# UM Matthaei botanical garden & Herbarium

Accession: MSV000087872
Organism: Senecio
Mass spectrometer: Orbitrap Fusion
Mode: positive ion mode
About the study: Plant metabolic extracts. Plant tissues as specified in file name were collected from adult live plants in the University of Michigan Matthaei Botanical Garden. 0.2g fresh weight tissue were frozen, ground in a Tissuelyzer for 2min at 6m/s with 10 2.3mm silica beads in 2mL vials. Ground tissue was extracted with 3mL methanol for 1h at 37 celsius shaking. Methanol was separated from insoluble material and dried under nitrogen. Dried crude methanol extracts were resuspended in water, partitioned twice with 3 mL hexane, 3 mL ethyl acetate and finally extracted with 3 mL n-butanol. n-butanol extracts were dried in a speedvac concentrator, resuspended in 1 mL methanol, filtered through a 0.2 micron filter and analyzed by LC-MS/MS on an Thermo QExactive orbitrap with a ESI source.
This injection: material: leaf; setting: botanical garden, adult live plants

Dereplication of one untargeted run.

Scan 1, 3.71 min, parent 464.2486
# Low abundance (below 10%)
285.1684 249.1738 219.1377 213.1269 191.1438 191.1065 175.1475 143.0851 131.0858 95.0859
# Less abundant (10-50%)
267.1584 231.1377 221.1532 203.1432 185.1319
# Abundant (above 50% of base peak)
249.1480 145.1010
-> C21H38NO10+; most likely C21H34O10 as [M+NH4]+. No structure assigned. Class: Prenol lipids.
Annotated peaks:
- m/z 95.0859 C7H11+
- m/z 131.0858 C10H11+
- m/z 143.0851 C11H11+
- m/z 145.1010 C11H13+
- m/z 175.1475 C13H19+
- m/z 185.1319 C14H17+
- m/z 191.1065 C12H15O2+
- m/z 191.1438 C13H19O+
- m/z 203.1432 C14H19O+
- m/z 213.1269 C15H17O+
- m/z 219.1377 C14H19O2+
- m/z 221.1532 C14H21O2+
- m/z 231.1377 C15H19O2+
- m/z 249.1480 C15H21O3+
- m/z 267.1584 C15H23O4+

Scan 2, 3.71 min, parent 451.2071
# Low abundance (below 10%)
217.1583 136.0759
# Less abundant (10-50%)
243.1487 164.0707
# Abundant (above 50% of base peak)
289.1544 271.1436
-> C22H31N2O8+; most likely C22H30N2O8 as [M+H]+. No structure assigned.
Annotated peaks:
- m/z 136.0759 C8H10NO+
- m/z 164.0707 C9H10NO2+
- m/z 217.1583 C15H21O+
- m/z 243.1487 C15H19N2O+
- m/z 271.1436 C16H19N2O2+
- m/z 289.1544 C16H21N2O3+

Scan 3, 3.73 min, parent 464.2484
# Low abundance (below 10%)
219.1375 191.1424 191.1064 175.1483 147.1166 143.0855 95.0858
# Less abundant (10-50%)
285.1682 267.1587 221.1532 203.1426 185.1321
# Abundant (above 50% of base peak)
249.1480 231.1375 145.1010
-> C21H38NO10+; most likely C21H34O10 as [M+NH4]+. No structure assigned. Class: Prenol lipids.
Annotated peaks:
- m/z 95.0858 C7H11+
- m/z 143.0855 C11H11+
- m/z 145.1010 C11H13+
- m/z 147.1166 C11H15+
- m/z 175.1483 C13H19+
- m/z 185.1321 C14H17+
- m/z 191.1064 C12H15O2+
- m/z 191.1424 C13H19O+
- m/z 203.1426 C14H19O+
- m/z 219.1375 C14H19O2+
- m/z 221.1532 C14H21O2+
- m/z 231.1375 C15H19O2+
- m/z 249.1480 C15H21O3+
- m/z 267.1587 C15H23O4+

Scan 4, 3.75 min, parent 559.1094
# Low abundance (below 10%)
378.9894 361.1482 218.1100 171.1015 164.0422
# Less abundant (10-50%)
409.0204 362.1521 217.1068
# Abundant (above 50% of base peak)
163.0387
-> No annotation.

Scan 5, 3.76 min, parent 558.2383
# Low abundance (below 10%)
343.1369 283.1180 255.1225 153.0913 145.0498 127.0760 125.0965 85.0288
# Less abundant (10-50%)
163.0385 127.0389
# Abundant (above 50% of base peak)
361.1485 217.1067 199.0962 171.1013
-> C22H40NO15+; most likely C22H36O15 as [M+NH4]+. No structure assigned.
Annotated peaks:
- m/z 85.0288 C4H5O2+
- m/z 125.0965 C8H13O+
- m/z 127.0389 C6H7O3+
- m/z 127.0760 C7H11O2+
- m/z 145.0498 C6H9O4+
- m/z 153.0913 C9H13O2+
- m/z 163.0385 C9H7O3+
- m/z 171.1013 C9H15O3+
- m/z 199.0962 C10H15O4+
- m/z 217.1067 C10H17O5+
- m/z 255.1225 C13H19O5+
- m/z 283.1180 C14H19O6+
- m/z 361.1485 C16H25O9+

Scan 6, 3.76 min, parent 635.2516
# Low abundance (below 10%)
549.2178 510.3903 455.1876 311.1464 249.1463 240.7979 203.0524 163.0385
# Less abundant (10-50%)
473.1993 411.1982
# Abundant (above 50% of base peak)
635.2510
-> C26H44NaO16+; most likely C26H44O16 as [M+Na]+. No structure assigned.
Annotated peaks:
- m/z 163.0385 C9H7O3+
- m/z 203.0524 C6H12NaO6+
- m/z 249.1463 C13H22NaO3+
- m/z 311.1464 C14H24NaO6+
- m/z 411.1982 C19H32NaO8+
- m/z 455.1876 C20H32NaO10+
- m/z 473.1993 C20H34NaO11+
- m/z 635.2510 precursor
Chance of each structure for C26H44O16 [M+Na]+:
- CC(CC=CCC(C)C(CC(=O)O)OC1OC(CO)C(O)C(O)C1O)C(CC(=O)O)OC1OC(CO)C(O)C(O)C1O 0.19
- not listed 0.81

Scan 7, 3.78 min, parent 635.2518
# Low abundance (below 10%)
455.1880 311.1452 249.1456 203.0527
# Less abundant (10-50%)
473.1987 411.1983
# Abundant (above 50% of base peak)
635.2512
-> C26H44NaO16+; most likely C26H44O16 as [M+Na]+. No structure assigned.
Annotated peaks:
- m/z 203.0527 C6H12NaO6+
- m/z 249.1456 C13H22NaO3+
- m/z 311.1452 C14H24NaO6+
- m/z 411.1983 C19H32NaO8+
- m/z 455.1880 C20H32NaO10+
- m/z 473.1987 C20H34NaO11+
- m/z 635.2512 precursor
Chance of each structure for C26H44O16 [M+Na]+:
- CC(CC=CCC(C)C(CC(=O)O)OC1OC(CO)C(O)C(O)C1O)C(CC(=O)O)OC1OC(CO)C(O)C(O)C1O 0.19
- not listed 0.81

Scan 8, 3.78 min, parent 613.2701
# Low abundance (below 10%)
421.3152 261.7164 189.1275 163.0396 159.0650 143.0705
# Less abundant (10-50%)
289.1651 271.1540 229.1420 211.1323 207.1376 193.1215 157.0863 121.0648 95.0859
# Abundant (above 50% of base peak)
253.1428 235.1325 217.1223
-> C26H45O16+; most likely C26H44O16 as [M+H]+. No structure assigned. Class: Fatty Acyls.
Annotated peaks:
- m/z 95.0859 C7H11+
- m/z 121.0648 C8H9O+
- m/z 143.0705 C7H11O3+
- m/z 157.0863 C8H13O3+
- m/z 159.0650 C7H11O4+
- m/z 163.0396 C9H7O3+
- m/z 189.1275 C13H17O+
- m/z 193.1215 C12H17O2+
- m/z 207.1376 C13H19O2+
- m/z 211.1323 C12H19O3+
- m/z 217.1223 C14H17O2+
- m/z 235.1325 C14H19O3+
- m/z 253.1428 C14H21O4+
- m/z 271.1540 C14H23O5+
- m/z 289.1651 C14H25O6+
Chance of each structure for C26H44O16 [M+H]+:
- CC(CC=CCC(C)C(CC(=O)O)OC1OC(CO)C(O)C(O)C1O)C(CC(=O)O)OC1OC(CO)C(O)C(O)C1O 0.17
- not listed 0.83

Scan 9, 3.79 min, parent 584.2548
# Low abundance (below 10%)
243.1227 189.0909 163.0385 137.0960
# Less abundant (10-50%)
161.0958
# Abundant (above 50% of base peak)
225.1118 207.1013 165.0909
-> C24H42NO15+; most likely C24H38O15 as [M+NH4]+. No structure assigned.
Annotated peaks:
- m/z 137.0960 C9H13O+
- m/z 161.0958 C11H13O+
- m/z 163.0385 C9H7O3+
- m/z 165.0909 C10H13O2+
- m/z 189.0909 C12H13O2+
- m/z 207.1013 C12H15O3+
- m/z 225.1118 C12H17O4+
- m/z 243.1227 C12H19O5+

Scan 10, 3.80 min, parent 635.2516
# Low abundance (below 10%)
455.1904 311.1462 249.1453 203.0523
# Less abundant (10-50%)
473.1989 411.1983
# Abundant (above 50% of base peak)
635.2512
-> C26H44NaO16+; most likely C26H44O16 as [M+Na]+. No structure assigned.
Annotated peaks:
- m/z 203.0523 C6H12NaO6+
- m/z 249.1453 C13H22NaO3+
- m/z 311.1462 C14H24NaO6+
- m/z 411.1983 C19H32NaO8+
- m/z 455.1904 C20H32NaO10+
- m/z 473.1989 C20H34NaO11+
- m/z 635.2512 precursor
Chance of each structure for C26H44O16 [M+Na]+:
- CC(CC=CCC(C)C(CC(=O)O)OC1OC(CO)C(O)C(O)C1O)C(CC(=O)O)OC1OC(CO)C(O)C(O)C1O 0.19
- not listed 0.81

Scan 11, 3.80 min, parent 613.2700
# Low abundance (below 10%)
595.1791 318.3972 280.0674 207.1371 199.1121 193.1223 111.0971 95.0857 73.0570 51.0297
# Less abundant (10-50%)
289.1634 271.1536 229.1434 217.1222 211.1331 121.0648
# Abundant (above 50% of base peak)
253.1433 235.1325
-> C26H45O16+; most likely C26H44O16 as [M+H]+. No structure assigned. Class: Fatty Acyls.
Annotated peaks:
- m/z 95.0857 C7H11+
- m/z 121.0648 C8H9O+
- m/z 193.1223 C12H17O2+
- m/z 199.1121 C14H15O+
- m/z 207.1371 C13H19O2+
- m/z 211.1331 C12H19O3+
- m/z 217.1222 C14H17O2+
- m/z 229.1434 C12H21O4+
- m/z 235.1325 C14H19O3+
- m/z 253.1433 C14H21O4+
- m/z 271.1536 C14H23O5+
- m/z 289.1634 C14H25O6+
Chance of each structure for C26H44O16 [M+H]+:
- CC(CC=CCC(C)C(CC(=O)O)OC1OC(CO)C(O)C(O)C1O)C(CC(=O)O)OC1OC(CO)C(O)C(O)C1O 0.17
- not listed 0.83

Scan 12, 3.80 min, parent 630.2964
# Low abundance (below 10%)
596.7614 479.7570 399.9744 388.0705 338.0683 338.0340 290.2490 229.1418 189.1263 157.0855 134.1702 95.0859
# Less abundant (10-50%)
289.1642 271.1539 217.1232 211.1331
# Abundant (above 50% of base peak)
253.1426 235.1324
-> C26H48NO16+; most likely C26H44O16 as [M+NH4]+. No structure assigned.
Annotated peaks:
- m/z 95.0859 C7H11+
- m/z 157.0855 C8H13O3+
- m/z 211.1331 C12H19O3+
- m/z 217.1232 C14H17O2+
- m/z 235.1324 C14H19O3+
- m/z 253.1426 C14H21O4+
- m/z 271.1539 C14H23O5+
- m/z 289.1642 C14H25O6+
- m/z 290.2490 C19H32NO+
- m/z 338.0340 C10H12NO12+

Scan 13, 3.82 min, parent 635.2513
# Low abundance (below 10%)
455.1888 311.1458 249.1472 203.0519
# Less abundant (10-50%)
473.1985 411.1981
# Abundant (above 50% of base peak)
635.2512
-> C26H44NaO16+; most likely C26H44O16 as [M+Na]+. No structure assigned.
Annotated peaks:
- m/z 203.0519 C6H12NaO6+
- m/z 249.1472 C13H22NaO3+
- m/z 311.1458 C14H24NaO6+
- m/z 411.1981 C19H32NaO8+
- m/z 455.1888 C20H32NaO10+
- m/z 473.1985 C20H34NaO11+
- m/z 635.2512 precursor
Chance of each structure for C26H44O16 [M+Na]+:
- CC(CC=CCC(C)C(CC(=O)O)OC1OC(CO)C(O)C(O)C1O)C(CC(=O)O)OC1OC(CO)C(O)C(O)C1O 0.19
- not listed 0.81

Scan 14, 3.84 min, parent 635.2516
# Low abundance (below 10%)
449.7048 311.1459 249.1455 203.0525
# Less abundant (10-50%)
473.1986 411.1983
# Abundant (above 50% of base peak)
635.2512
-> C26H44NaO16+; most likely C26H44O16 as [M+Na]+. No structure assigned.
Annotated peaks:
- m/z 203.0525 C6H12NaO6+
- m/z 249.1455 C13H22NaO3+
- m/z 311.1459 C14H24NaO6+
- m/z 411.1983 C19H32NaO8+
- m/z 473.1986 C20H34NaO11+
- m/z 635.2512 precursor
Chance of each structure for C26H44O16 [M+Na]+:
- CC(CC=CCC(C)C(CC(=O)O)OC1OC(CO)C(O)C(O)C1O)C(CC(=O)O)OC1OC(CO)C(O)C(O)C1O 0.19
- not listed 0.81

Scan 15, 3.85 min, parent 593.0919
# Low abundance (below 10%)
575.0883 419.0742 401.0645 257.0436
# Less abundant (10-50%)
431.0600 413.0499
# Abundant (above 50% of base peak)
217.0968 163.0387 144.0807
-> No confident match or formula.

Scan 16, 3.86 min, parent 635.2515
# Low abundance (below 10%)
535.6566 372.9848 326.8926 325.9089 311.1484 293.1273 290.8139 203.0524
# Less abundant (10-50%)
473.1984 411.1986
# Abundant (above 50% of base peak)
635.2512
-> C26H44NaO16+; most likely C26H44O16 as [M+Na]+. No structure assigned.
Annotated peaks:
- m/z 203.0524 C6H12NaO6+
- m/z 372.9848 C7H10NaO16+
- m/z 411.1986 C19H32NaO8+
- m/z 473.1984 C20H34NaO11+
- m/z 635.2512 precursor
Chance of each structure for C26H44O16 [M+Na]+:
- CC(CC=CCC(C)C(CC(=O)O)OC1OC(CO)C(O)C(O)C1O)C(CC(=O)O)OC1OC(CO)C(O)C(O)C1O 0.19
- not listed 0.81

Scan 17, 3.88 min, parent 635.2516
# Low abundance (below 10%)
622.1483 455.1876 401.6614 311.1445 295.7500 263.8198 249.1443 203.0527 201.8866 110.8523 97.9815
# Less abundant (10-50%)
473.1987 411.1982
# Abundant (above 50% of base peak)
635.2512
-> C26H44NaO16+; most likely C26H44O16 as [M+Na]+. No structure assigned.
Annotated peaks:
- m/z 203.0527 C6H12NaO6+
- m/z 311.1445 C23H19O+
- m/z 411.1982 C19H32NaO8+
- m/z 455.1876 C20H32NaO10+
- m/z 473.1987 C20H34NaO11+
- m/z 635.2512 precursor
Chance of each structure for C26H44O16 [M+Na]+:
- CC(CC=CCC(C)C(CC(=O)O)OC1OC(CO)C(O)C(O)C1O)C(CC(=O)O)OC1OC(CO)C(O)C(O)C1O 0.19
- not listed 0.81

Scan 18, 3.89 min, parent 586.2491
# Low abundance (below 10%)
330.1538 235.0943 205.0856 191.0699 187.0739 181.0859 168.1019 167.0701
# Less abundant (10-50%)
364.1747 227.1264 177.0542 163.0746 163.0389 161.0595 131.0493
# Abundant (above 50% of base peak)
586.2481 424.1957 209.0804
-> Ion formula C27H40NO13+; adduct and structure open.
Annotated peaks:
- m/z 131.0493 C9H7O+
- m/z 161.0595 C10H9O2+
- m/z 163.0389 C9H7O3+
- m/z 163.0746 C10H11O2+
- m/z 167.0701 C9H11O3+
- m/z 168.1019 C9H14NO2+
- m/z 177.0542 C10H9O3+
- m/z 181.0859 C10H13O3+
- m/z 191.0699 C11H11O3+
- m/z 205.0856 C12H13O3+
- m/z 209.0804 C11H13O4+
- m/z 330.1538 C15H24NO7+
- m/z 364.1747 C19H26NO6+
- m/z 424.1957 C21H30NO8+
- m/z 586.2481 precursor

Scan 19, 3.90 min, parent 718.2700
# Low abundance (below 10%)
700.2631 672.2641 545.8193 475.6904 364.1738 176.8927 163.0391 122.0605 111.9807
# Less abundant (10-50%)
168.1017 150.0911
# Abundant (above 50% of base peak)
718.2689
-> Formula C35H43NO15 ([M+H]+), rings plus double bonds: 15. No structure assigned.
Annotated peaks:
- m/z 122.0605 C7H8NO+
- m/z 150.0911 C9H12NO+
- m/z 163.0391 C9H7O3+
- m/z 168.1017 C9H14NO2+
- m/z 672.2641 C34H42NO13+
- m/z 700.2631 C35H42NO14+
- m/z 718.2689 precursor

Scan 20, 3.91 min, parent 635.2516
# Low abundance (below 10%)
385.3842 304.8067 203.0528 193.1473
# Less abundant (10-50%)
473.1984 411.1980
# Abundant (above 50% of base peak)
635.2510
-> C26H44NaO16+; most likely C26H44O16 as [M+Na]+. No structure assigned.
Annotated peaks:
- m/z 203.0528 C6H12NaO6+
- m/z 411.1980 C19H32NaO8+
- m/z 473.1984 C20H34NaO11+
- m/z 635.2510 precursor
Chance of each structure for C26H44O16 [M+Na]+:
- CC(CC=CCC(C)C(CC(=O)O)OC1OC(CO)C(O)C(O)C1O)C(CC(=O)O)OC1OC(CO)C(O)C(O)C1O 0.18
- not listed 0.82
